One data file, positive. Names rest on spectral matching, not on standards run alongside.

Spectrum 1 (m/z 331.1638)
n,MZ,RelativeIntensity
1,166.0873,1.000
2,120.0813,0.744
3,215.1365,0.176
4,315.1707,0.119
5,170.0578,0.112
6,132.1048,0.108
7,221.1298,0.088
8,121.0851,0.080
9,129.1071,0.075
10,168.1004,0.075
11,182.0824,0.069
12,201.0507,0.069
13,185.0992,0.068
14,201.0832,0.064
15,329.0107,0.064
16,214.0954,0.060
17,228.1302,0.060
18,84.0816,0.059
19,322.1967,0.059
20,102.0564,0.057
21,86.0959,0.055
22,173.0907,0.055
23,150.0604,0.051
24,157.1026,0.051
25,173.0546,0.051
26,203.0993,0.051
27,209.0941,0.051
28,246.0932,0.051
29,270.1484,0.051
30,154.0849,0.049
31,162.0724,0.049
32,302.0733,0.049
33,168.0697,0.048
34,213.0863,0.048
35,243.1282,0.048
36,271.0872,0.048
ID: The ion is C18H23N2O4+. Confidence 0.92. Observed at 0.5 min.
Fragment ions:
  270.1484 C17H20NO2+ (loss of CH3NO2)
  213.0863 C9H13N2O4+
  170.0578 C8H10O4+•
  166.0873 C9H12NO2+
  120.0813 C8H10N+
  86.0959 C5H12N+
  84.0816 C5H10N+

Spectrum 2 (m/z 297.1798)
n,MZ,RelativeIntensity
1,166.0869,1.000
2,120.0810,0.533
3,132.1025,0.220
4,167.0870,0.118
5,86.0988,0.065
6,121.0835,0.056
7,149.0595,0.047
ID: The ion is C15H25N2O4+. Confidence 0.99. Observed at 0.4 min.
Fragment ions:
  166.0869 C9H12NO2+
  149.0595 C9H9O2+
  132.1025 C6H14NO2+
  120.0810 C8H10N+

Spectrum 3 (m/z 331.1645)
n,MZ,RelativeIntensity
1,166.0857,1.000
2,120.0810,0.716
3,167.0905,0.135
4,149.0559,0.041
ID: The ion is C18H23N2O4+. Confidence 1.00. Observed at 0.6 min.
Fragment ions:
  166.0857 C9H12NO2+
  149.0559 C4H9N2O4+
  120.0810 C8H10N+

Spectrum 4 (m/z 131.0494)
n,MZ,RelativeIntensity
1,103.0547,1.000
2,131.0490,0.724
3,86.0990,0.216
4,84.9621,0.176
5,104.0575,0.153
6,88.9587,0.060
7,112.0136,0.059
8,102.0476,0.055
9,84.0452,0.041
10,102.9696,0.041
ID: The ion is C9H7O+. Confidence 1.00. Observed at 1.1 min.
Candidates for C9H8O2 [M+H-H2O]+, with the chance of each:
  Cinnamic acid, O=C(O)C=Cc1ccccc1: 30%
  other: 70%
Fragment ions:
  131.0490 C9H7O+ precursor
  103.0547 C8H7+ (loss of CO)

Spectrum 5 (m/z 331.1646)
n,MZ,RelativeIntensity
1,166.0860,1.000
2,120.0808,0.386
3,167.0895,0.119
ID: The ion is C18H23N2O4+. Likely class: Carboxylic acids and derivatives. Confidence 1.00. Observed at 1.1 min.
Fragment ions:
  166.0860 C9H12NO2+
  120.0808 C8H10N+

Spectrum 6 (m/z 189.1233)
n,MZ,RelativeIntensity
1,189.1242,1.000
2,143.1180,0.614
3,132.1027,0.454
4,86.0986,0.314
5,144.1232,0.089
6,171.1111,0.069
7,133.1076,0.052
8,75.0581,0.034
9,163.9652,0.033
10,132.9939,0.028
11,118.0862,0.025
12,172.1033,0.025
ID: Gly-Leu, C8H16N2O3, [M+H]+, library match (level 2). SMILES CC(C)CC(NC(=O)CN)C(=O)O Stereochemistry is not determined. Observed at 1.1 min.
Fragment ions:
  189.1242 C8H17N2O3+ precursor
  143.1180 C7H15N2O+ (loss of CH2O2)
  132.1027 C6H14NO2+ (loss of C2H3NO)

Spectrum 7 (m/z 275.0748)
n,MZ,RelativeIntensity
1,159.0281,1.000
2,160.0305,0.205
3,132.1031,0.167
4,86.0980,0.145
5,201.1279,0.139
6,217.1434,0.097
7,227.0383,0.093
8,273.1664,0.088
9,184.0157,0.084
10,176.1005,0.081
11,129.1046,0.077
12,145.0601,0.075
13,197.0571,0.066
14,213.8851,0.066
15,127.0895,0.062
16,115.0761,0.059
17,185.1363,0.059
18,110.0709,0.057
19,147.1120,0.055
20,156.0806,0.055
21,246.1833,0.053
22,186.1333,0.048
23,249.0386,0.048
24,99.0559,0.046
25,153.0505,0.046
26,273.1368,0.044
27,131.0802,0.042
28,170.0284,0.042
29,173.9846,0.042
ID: Likely formula C10H12N4O4 ([M+Na]+, ion C10H12N4NaO4+). Another ion of the same compound would help confirm this. Confidence 0.93. Observed at 1.4 min.
Fragment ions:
  159.0281 C5H4N4NaO+
  145.0601 C5H9N2O3+
  115.0761 C6H11O2+
  110.0709 C5H8N3+
  99.0559 C4H7N2O+

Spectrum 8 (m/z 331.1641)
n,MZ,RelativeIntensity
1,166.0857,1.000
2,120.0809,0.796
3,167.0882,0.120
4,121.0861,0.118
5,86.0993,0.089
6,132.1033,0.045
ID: The ion is C18H23N2O4+. Confidence 1.00. Observed at 0.6 min.
Fragment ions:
  166.0857 C9H12NO2+
  120.0809 C8H10N+

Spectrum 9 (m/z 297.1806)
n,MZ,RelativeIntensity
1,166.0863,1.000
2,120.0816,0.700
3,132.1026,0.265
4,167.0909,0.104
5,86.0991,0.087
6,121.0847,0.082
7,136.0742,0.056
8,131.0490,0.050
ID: The ion is C15H25N2O4+. Confidence 0.99. Observed at 0.4 min.
Fragment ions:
  166.0863 C9H12NO2+
  132.1026 C6H14NO2+
  131.0490 C9H7O+
  120.0816 C8H10N+

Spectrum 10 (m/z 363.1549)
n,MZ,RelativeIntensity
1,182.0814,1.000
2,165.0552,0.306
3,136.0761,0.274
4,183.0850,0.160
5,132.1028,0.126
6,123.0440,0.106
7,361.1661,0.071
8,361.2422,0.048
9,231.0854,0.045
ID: The ion is C18H23N2O6+. Likely class: Carboxylic acids and derivatives. Confidence 1.00. Observed at 0.6 min.
Fragment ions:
  231.0854 C10H15O6+
  182.0814 C9H12NO3+
  165.0552 C9H9O3+
  136.0761 C8H10NO+
  132.1028 C6H14NO2+
  123.0440 C7H7O2+

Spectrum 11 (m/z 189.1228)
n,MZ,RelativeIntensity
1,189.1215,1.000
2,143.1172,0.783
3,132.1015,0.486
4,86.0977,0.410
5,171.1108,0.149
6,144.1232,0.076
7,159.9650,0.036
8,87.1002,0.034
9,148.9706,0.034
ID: Gly-Leu, C8H16N2O3, [M+H]+, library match (level 2). SMILES CC(C)CC(NC(=O)CN)C(=O)O Isomers are not excluded. Observed at 1.1 min.
Fragment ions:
  189.1215 C8H17N2O3+ precursor
  143.1172 C7H15N2O+ (loss of CH2O2)
  132.1015 C6H14NO2+ (loss of C2H3NO)

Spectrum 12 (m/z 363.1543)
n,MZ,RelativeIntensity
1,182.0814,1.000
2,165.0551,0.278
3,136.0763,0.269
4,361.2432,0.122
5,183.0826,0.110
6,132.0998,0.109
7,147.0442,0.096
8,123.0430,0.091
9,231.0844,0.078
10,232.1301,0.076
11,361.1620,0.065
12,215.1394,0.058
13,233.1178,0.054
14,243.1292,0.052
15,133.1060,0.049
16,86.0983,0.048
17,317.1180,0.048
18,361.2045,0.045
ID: The ion is C18H23N2O6+. Confidence 1.00. Observed at 0.6 min.
Fragment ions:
  233.1178 C14H17O3+
  215.1394 C10H19N2O3+
  182.0814 C9H12NO3+
  165.0551 C9H9O3+
  147.0442 C9H7O2+
  136.0763 C8H10NO+

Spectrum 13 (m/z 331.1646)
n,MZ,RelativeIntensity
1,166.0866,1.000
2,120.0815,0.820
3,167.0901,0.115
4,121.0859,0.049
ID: The ion is C18H23N2O4+. Confidence 1.00. Observed at 1.2 min.
Fragment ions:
  166.0866 C9H12NO2+
  120.0815 C8H10N+

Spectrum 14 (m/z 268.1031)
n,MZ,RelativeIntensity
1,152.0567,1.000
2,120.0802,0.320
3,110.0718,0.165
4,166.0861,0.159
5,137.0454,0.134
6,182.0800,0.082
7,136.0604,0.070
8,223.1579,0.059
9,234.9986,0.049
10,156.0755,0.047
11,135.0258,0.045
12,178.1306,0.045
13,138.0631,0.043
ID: The ion is C10H14N5O4+. Confidence 0.97. Observed at 0.7 min.
Candidates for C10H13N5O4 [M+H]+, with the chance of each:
  Nc1nc(=O)c2ncn(C3OC(CO)CC3O)c2[nH]1: 10%
  Oxetanocin G, N=c1nc(O)c2ncn(C3OC(CO)C3CO)c2[nH]1: 5%
  other: 85%
Fragment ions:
  152.0567 C5H6N5O+
  137.0454 C5H5N4O+
  136.0604 C4H10NO4+
  120.0802 C8H10N+
  110.0718 C5H8N3+

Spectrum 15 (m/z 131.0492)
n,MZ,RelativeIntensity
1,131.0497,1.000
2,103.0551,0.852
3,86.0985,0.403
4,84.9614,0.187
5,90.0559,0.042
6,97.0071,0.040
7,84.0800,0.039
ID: The ion is C9H7O+. Confidence 1.00. Observed at 1.2 min.
Candidates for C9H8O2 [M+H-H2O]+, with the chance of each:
  Cinnamic acid, O=C(O)C=Cc1ccccc1: 30%
  other: 70%
Fragment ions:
  131.0497 C9H7O+ precursor
  103.0551 C8H7+ (loss of CO)

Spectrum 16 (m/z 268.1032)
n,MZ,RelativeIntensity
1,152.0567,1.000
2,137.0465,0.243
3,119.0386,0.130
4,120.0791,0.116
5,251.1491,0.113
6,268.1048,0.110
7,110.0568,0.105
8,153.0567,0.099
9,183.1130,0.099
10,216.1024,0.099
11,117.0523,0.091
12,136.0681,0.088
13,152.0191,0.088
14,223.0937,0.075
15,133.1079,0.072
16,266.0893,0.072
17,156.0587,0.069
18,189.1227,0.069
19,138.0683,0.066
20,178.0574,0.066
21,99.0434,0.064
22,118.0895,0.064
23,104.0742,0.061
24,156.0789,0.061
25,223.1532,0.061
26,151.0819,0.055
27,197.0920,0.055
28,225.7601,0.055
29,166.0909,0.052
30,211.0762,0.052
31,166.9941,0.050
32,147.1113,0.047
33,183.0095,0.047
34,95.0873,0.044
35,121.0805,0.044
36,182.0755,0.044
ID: The ion is C10H14N5O4+. Confidence 1.00. Observed at 0.7 min.
Candidates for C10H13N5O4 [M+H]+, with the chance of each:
  2'-Deoxyguanosine, N=c1nc(O)c2ncn(C3CC(O)C(CO)O3)c2[nH]1: 26%
  Oxetanocin G, N=c1nc(O)c2ncn(C3OC(CO)C3CO)c2[nH]1: 6%
  CC1OC(n2cnc3c(N)nc(O)nc32)C(O)C1O (in silico): 4%
  other: 64%
Fragment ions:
  268.1048 C10H14N5O4+ precursor
  197.0920 C9H13N2O3+ (loss of CHN3O)
  152.0567 C5H6N5O+
  137.0465 C5H5N4O+
  99.0434 C5H7O2+

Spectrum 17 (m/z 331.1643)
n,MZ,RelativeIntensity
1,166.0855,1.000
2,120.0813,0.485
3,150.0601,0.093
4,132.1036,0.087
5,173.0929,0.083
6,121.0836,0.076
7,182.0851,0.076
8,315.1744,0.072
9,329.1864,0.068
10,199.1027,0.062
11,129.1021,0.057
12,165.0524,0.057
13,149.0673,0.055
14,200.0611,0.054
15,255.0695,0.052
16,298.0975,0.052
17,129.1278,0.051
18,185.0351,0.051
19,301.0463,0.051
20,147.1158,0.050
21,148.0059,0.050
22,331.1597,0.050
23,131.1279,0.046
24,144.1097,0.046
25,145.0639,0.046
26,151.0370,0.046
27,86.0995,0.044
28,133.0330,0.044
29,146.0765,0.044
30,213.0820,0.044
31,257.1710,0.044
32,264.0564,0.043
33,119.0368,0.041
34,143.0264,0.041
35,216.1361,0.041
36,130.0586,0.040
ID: The ion is C18H23N2O4+. Confidence 0.96. Observed at 0.5 min.
Fragment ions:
  173.0929 C7H13N2O3+
  166.0855 C9H12NO2+
  145.0639 C10H9O+
  129.1278 C8H17O+
  129.1021 C6H13N2O+
  120.0813 C8H10N+

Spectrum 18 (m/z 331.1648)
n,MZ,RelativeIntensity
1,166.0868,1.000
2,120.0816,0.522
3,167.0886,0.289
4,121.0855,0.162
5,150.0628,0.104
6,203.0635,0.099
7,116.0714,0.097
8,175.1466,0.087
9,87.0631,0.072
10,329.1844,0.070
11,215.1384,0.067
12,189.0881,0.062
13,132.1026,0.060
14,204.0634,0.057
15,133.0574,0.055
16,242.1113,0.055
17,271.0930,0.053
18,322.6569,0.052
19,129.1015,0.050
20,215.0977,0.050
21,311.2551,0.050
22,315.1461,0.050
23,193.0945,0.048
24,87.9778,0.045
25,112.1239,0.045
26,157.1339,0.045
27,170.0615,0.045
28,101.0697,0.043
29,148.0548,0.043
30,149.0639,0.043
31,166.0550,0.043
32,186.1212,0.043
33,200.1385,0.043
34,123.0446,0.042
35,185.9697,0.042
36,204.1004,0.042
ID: The ion is C18H23N2O4+. Confidence 0.97. Observed at 0.5 min.
Fragment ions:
  215.1384 C10H19N2O3+
  189.0881 C7H13N2O4+
  166.0868 C9H12NO2+
  157.1339 C8H17N2O+
  132.1026 C6H14NO2+
  129.1015 C6H13N2O+
  123.0446 C7H7O2+
  120.0816 C8H10N+
  116.0714 C5H10NO2+

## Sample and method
Sample origin: Mus musculus
MS platform: maXis
Preparation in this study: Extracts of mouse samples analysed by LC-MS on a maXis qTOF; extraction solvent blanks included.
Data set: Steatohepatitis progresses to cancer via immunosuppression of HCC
Tags: HCC, NAFLD, NASH
